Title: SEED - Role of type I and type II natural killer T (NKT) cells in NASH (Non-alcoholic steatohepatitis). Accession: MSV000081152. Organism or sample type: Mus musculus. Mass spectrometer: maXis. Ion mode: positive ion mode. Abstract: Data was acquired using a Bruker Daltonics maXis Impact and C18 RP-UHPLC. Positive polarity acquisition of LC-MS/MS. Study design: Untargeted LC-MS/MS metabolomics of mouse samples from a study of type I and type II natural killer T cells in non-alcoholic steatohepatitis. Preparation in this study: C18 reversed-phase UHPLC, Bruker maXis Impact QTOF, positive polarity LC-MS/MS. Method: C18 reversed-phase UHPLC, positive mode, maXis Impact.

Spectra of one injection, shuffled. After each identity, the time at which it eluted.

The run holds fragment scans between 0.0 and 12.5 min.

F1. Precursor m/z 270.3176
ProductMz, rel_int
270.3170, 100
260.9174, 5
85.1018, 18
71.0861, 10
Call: Composition C18H40N+; not identified further. Likely class: Organonitrogen compounds. RT = 7.56 min.
Peaks:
270.3170 = C18H40N+ precursor
85.1018 = C6H13+ (loss of C12H27N)
71.0861 = C5H11+ (loss of C13H29N)

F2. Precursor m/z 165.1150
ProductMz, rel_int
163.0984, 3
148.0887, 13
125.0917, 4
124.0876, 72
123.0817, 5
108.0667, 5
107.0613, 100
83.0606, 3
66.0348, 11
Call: Composition C8H13N4+; not identified further. RT = 12.21 min.
Peaks:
124.0876 = C6H10N3+ (loss of C2H3N)
107.0613 = C6H7N2+ (loss of C2H6N2)
66.0348 = C4H4N+ (loss of C4H9N3)

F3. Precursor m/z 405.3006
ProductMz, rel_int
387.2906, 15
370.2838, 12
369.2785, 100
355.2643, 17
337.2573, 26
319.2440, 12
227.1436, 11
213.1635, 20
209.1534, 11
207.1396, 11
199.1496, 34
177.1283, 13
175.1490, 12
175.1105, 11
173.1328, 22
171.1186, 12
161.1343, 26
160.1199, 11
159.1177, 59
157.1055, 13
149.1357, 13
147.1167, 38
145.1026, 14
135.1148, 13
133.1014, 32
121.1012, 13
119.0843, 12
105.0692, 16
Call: Composition C25H41O4+; not identified further. Likely class: Steroids and steroid derivatives. RT = 6.10 min.
Peaks:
387.2906 = C25H39O3+ (loss of H2O)
369.2785 = C25H37O2+ (loss of 2 H2O)
355.2643 = C24H35O2+ (loss of CH6O2)
319.2440 = C24H31+ (loss of CH10O4)
213.1635 = C16H21+ (loss of C9H20O4)
209.1534 = C13H21O2+ (loss of C12H20O2)
207.1396 = C13H19O2+ (loss of C12H22O2)
199.1496 = C15H19+
177.1283 = C12H17O+
175.1490 = C13H19+
173.1328 = C13H17+
171.1186 = C13H15+
159.1177 = C12H15+
147.1167 = C11H15+
145.1026 = C11H13+
133.1014 = C10H13+
121.1012 = C9H13+

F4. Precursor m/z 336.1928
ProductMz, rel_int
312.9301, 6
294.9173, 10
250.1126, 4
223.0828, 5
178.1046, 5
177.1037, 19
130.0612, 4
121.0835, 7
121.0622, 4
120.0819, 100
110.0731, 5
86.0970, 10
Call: Ion C17H26N3O4+, likely [M+H]+ of C17H25N3O4; structure open. RT = 3.67 min.
Peaks:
177.1037 = C10H13N2O+ (loss of C7H13NO3)
130.0612 = C4H8N3O2+
120.0819 = C8H10N+
86.0970 = C5H12N+
Candidates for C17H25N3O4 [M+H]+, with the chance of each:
0.20 Gly-Phe-Leu, CC(C)CC(NC(=O)C(Cc1ccccc1)NC(=O)CN)C(=O)O
0.06 Gly-Phe-Ile, CCC(C)C(NC(=O)C(Cc1ccccc1)NC(=O)CN)C(=O)O
0.03 Phe-Gly-Leu, CC(C)CC(NC(=O)CNC(=O)C(N)Cc1ccccc1)C(=O)O
0.71 something else

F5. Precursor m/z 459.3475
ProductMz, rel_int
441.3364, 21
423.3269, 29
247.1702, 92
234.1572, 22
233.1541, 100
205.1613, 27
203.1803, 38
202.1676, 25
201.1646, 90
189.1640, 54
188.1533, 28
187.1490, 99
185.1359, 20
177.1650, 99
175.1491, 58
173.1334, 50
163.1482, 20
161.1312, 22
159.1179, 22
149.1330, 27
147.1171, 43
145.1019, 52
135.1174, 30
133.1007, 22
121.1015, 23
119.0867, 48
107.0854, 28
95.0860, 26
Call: Ion C29H47O4+, likely [M+H]+ of C29H46O4; structure open. Likely class: Prenol lipids. RT = 6.96 min.
Peaks:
441.3364 = C29H45O3+ (loss of H2O)
423.3269 = C29H43O2+ (loss of 2 H2O)
247.1702 = C16H23O2+
233.1541 = C15H21O2+
203.1803 = C15H23+
201.1646 = C15H21+
189.1640 = C14H21+
187.1490 = C14H19+
177.1650 = C13H21+
175.1491 = C13H19+
173.1334 = C13H17+
163.1482 = C12H19+
159.1179 = C12H15+
149.1330 = C11H17+
147.1171 = C11H15+
145.1019 = C11H13+
135.1174 = C10H15+
133.1007 = C10H13+
121.1015 = C9H13+
119.0867 = C9H11+
107.0854 = C8H11+
95.0860 = C7H11+
